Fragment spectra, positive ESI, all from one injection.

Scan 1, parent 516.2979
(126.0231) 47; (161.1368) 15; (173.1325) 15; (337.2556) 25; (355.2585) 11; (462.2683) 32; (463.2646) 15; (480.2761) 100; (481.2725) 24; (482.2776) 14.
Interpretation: Composition C26H46NO7S+; not identified further. Elutes at 4.1 min.
Candidates for C26H45NO7S [M+H]+, with the chance of each: 0.14 taurohyocholic acid, CC(CCC(=O)NCCS(=O)(=O)O)C1CCC2C3C(O)C(O)C4CC(O)CCC4(C)C3CCC12C | 0.07 CC(CCC(=O)NCCS(=O)(=O)O)C1CCC2C3(O)CCC4CC(O)CCC4(C)C3CC(O)C12C | 0.03 CC(CCC(=O)NCCS(=O)(=O)O)C1CCC2C3C(O)CC4CC(O)CCC4(C)C3(O)CCC12C | 0.76 not listed

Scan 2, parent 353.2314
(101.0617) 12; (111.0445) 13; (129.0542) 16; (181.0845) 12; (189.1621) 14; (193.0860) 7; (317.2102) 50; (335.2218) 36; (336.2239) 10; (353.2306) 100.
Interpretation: Composition C20H33O5+; not identified further. Elutes at 4.2 min.

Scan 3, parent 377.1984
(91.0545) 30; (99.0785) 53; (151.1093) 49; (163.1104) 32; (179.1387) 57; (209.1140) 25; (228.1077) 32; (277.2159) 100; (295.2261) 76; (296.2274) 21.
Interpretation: Unknown. Elutes at 4.2 min.

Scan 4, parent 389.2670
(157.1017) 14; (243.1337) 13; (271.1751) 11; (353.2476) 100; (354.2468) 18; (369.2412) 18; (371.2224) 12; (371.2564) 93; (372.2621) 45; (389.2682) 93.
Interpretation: Composition C24H37O4+; not identified further. Elutes at 4.3 min.
Candidates, with the chance of each: 0.17 3,12-Diketocholanic acid, CC(CCC(=O)O)C1CCC2C3CCC4CC(=O)CCC4(C)C3CC(=O)C12C as [M+H]+ | 0.04 3beta,7alpha,12alpha-Trihydroxychol-5-en-24-oic Acid, CC(CCC(=O)O)C1CCC2C3C(O)C=C4CC(O)CCC4(C)C3CC(O)C12C as [M+H-H2O]+ | 0.04 3,11-Dioxo-5beta-cholan-24-oic Acid, CC(CCC(=O)O)C1CCC2C3CCC4CC(=O)CCC4(C)C3C(=O)CC12C as [M+H]+ | 0.75 not listed

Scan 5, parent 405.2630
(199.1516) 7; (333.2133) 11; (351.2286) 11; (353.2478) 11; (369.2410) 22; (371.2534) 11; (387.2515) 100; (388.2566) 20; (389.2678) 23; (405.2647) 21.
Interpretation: Ion C24H37O5+, likely [M+H]+ of C24H36O5; structure open. Elutes at 4.8 min.

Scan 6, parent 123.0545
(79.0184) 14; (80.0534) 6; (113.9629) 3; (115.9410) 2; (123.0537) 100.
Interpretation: Ion C6H7N2O+, likely [M+H]+ of C6H6N2O; structure open. Elutes at 4.8 min.
Candidates for C6H6N2O [M+H]+, with the chance of each: 0.48 Nicotinamide, NC(=O)c1cccnc1 | 0.14 Isonicotinamide, NC(=O)c1ccncc1 | 0.04 2,3-dihydro-1H-pyrrolo[2,3-c]pyrrol-4-one, O=C1N=CC2=C1CCN2 | 0.34 not listed

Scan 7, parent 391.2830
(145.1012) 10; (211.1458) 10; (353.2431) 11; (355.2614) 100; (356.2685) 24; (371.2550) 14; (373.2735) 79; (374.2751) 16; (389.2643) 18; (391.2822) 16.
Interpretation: Composition C24H39O4+; not identified further. Elutes at 4.9 min.

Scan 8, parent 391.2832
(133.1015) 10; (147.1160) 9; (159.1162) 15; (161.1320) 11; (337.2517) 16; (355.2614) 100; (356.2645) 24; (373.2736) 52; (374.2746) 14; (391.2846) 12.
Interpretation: Composition C24H39O4+; not identified further. Elutes at 5.1 min.

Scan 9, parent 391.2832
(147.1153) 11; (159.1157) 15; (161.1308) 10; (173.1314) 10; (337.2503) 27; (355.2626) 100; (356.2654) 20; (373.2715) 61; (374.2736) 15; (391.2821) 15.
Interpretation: Composition C24H39O4+; not identified further. Elutes at 5.1 min.

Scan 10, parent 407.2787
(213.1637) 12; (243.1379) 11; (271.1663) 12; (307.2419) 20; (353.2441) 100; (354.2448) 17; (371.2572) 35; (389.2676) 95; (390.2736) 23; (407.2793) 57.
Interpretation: Composition C24H39O5+; not identified further. Elutes at 5.2 min.

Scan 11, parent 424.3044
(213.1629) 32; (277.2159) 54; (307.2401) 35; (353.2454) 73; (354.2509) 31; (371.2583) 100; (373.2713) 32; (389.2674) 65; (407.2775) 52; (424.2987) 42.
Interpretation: Composition C24H42NO5+; not identified further. Elutes at 5.2 min.

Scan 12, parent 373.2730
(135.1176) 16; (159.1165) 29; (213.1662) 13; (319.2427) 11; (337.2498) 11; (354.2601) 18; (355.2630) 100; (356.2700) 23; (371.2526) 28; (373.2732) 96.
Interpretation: Ion formula probably C24H37O3+. May be an in-source fragment. Elutes at 5.6 min.

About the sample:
Organism or sample type: Mus musculus
Mass spectrometer: maXis
Preparation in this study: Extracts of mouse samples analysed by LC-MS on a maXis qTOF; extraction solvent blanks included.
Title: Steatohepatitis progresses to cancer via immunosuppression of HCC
Keywords: HCC, NAFLD, NASH
